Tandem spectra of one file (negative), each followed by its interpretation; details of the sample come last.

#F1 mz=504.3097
VERY STRONG, 70-100%: 279.233 [C18H31O2-],504.310 [precursor] | WEAK, 0-10%: 78.959 [O3P-],168.043,224.069 [C7H15NO5P-],242.080
Result: Ion C25H47NO7P-, likely [M-H]- of C25H48NO7P; structure open. Confidence 0.99.
Candidates for C25H48NO7P [M-H]-, with the chance of each: CCCCCC=CCC=CCCCCCCCC(=O)OCC(O)COP(=O)(O)OCCN(C)C (in silico) 0.13; CCCCCC=CCC=CCCCCCCCC(=O)OC(CO)COP(=O)(O)OCCN(C)C 0.13; none of these 0.74

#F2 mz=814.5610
VERY STRONG, 70-100%: 295.228 [C18H31O3-] | STRONG, 30-70%: 279.233 [C18H31O2-],504.310 [C25H47NO7P-],814.562 [precursor] | MEDIUM, 10-30%: 183.103 [C10H15O3-] | WEAK, 0-10%: 155.108,195.139,224.069,277.218 [C18H29O2-]
Result: Composition C44H81NO10P-; not identified further. Confidence 0.93.

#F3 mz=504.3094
VERY STRONG, 70-100%: 279.233 [C18H31O2-] | STRONG, 30-70%: 78.959 [O3P-],504.310 [precursor] | WEAK, 0-10%: 152.996,168.043 [C4H11NO4P-],224.069 [C7H15NO5P-],242.080
Result: Ion C25H47NO7P-, likely [M-H]- of C25H48NO7P; structure open. Class: Glycerophospholipids. Confidence 0.99.
Candidates for C25H48NO7P [M-H]-, with the chance of each: CCCCCC=CCC=CCCCCCCCC(=O)OCC(O)COP(=O)(O)OCCN(C)C (in silico) 0.13; CCCCCC=CCC=CCCCCCCCC(=O)OC(CO)COP(=O)(O)OCCN(C)C 0.13; none of these 0.74

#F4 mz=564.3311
VERY STRONG, 70-100%: 504.310 [C25H47NO7P- loss of C2H4O2] | STRONG, 30-70%: 279.233 [C18H31O2-],564.331 [precursor] | WEAK, 0-10%: 78.959,224.070 [C7H15NO5P-]
Result: LPC 18:2, C26H50NO7P, [M+HCOO]-; lysophosphatidylcholine by its class-specific fragments.

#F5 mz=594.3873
VERY STRONG, 70-100%: 594.388 [precursor] | MEDIUM, 10-30%: 341.220 [C16H29N4O4-] | WEAK, 0-10%: 88.040 [C3H6NO2-],193.134 [C11H17N2O-],228.172 [C11H22N3O2-],320.235 [C18H30N3O2-],323.209 [C16H27N4O3-],327.204 [C15H27N4O4-],469.340 [C24H45N4O5- loss of C6H7NO2]
Result: Ion C30H52N5O7-, likely [M-H]- of C30H53N5O7; structure open. Confidence 0.95.
Candidates for C30H53N5O7 [M-H]-, with the chance of each: emericellamide C, CCCCCCCC1OC(=O)C(C)NC(=O)C(C)NC(=O)C(CC(C)C)NC(=O)C(C(C)C)NC(=O)CNC(=O)C1C 0.06; CCCCCCCCCC1OC(=O)C(C)NC(=O)C(C)NC(=O)C(CC(C)C)NC(=O)C(C(C)C)NC(=O)CNC1=O (in silico) 0.04; emericellamide D, CCCCCCC(C)C1CC(=O)NCC(=O)NC(C(C)C)C(=O)NC(CC(C)C)C(=O)NC(C)C(=O)NC(C)C(=O)O1 0.03; CCCCCCC(C)C1OC(=O)CNC(=O)C(C)NC(=O)C(CC(C)C)NC(=O)C(C(C)C)NC(=O)CNC(=O)C1C 0.03; none of these 0.84

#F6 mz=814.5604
VERY STRONG, 70-100%: 295.228 [C18H31O3-] | STRONG, 30-70%: 504.310 [C25H47NO7P-] | MEDIUM, 10-30%: 78.959 [O3P-],183.103 [C10H15O3-],279.233 [C18H31O2-] | WEAK, 0-10%: 139.113,155.108 [C9H15O2-],277.218
Result: Composition C44H81NO10P-; not identified further. Class: Glycerophospholipids. Confidence 0.93.

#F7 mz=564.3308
VERY STRONG, 70-100%: 279.233 [C18H31O2-],504.310 [C25H47NO7P- loss of C2H4O2] | MEDIUM, 10-30%: 564.331 [precursor] | WEAK, 0-10%: 78.959,224.070 [C7H15NO5P-]
Result: Fragments are those of a lysophosphatidylcholine. Mass fits LPC 18:2, C26H50NO7P, as [M+HCOO]-. The chain is known only by its carbons and double bonds.

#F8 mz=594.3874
VERY STRONG, 70-100%: 594.388 [precursor] | MEDIUM, 10-30%: 341.220 [C16H29N4O4-] | WEAK, 0-10%: 88.040 [C3H6NO2-],193.135 [C11H17N2O-],228.172 [C11H22N3O2-],285.193 [C13H25N4O3-],320.235 [C18H30N3O2-],323.209 [C16H27N4O3-],327.204 [C15H27N4O4-],469.340 [C24H45N4O5- loss of C6H7NO2]
Result: Ion C30H52N5O7-, likely [M-H]- of C30H53N5O7; structure open. Confidence 0.97.
Candidates for C30H53N5O7 [M-H]-, with the chance of each: CCCCCCCC1OC(=O)C(CC(C)C)NC(=O)C(C(C)C)NC(=O)C(C)NC(=O)C(C)NC(=O)CNC(=O)C1C 0.10; emericellamide D, CCCCCCC(C)C1CC(=O)NCC(=O)NC(C(C)C)C(=O)NC(CC(C)C)C(=O)NC(C)C(=O)NC(C)C(=O)O1 0.09; CCCCCCCCC1CC(=O)NCC(=O)NC(C(C)C)C(=O)NC(CC(C)C)C(=O)NC(C)C(=O)NC(C)C(=O)O1 (in silico) 0.08; emericellamide C, CCCCCCCC1OC(=O)C(C)NC(=O)C(C)NC(=O)C(CC(C)C)NC(=O)C(C(C)C)NC(=O)CNC(=O)C1C 0.07; CCCCCCC(C)C1OC(=O)CNC(=O)C(C)NC(=O)C(CC(C)C)NC(=O)C(C(C)C)NC(=O)CNC(=O)C1C 0.06; none of these 0.60
